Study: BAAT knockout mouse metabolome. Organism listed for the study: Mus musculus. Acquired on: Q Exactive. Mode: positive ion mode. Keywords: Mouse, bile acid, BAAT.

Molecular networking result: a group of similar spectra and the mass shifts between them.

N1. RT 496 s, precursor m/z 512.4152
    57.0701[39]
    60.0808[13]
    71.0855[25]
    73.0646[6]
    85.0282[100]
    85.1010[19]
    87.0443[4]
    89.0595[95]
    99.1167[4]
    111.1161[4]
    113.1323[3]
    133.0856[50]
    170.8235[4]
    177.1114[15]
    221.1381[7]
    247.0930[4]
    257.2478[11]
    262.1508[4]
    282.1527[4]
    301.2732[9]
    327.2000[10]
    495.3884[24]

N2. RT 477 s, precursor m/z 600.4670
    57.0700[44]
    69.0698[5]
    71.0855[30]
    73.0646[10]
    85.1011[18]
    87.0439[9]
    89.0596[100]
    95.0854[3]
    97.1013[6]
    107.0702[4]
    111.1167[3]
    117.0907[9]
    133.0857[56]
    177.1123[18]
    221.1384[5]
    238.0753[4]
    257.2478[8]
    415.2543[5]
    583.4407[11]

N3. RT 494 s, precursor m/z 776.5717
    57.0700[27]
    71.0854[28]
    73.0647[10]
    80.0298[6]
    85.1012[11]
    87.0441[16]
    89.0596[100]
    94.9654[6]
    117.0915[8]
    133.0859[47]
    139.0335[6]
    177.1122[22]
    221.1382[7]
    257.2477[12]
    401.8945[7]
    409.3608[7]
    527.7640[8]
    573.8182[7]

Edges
N3 = N2 +C8H16O4 (176.1046)
N2 = N1 +C4H8O2 (88.0519)

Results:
N2: Fragment formulas: 133.0857 C6H13O3+, 89.0596 C4H9O2+, 57.0700 C4H9+. Putatively Polidocanol (C30H62O10, [M+NH4]+): CCCCCCCCCCCCOCCOCCOCCOCCOCCOCCOCCOCCOCCO Chain isomers are possible. Compound class: Organooxygen compounds.
N3: Likely formula C38H78O14 ([M+NH4]+, ion C38H82NO14+). Likely class: Organooxygen compounds.
N1: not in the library; C26H58NO8+, related to N2 by -C4H8O2.
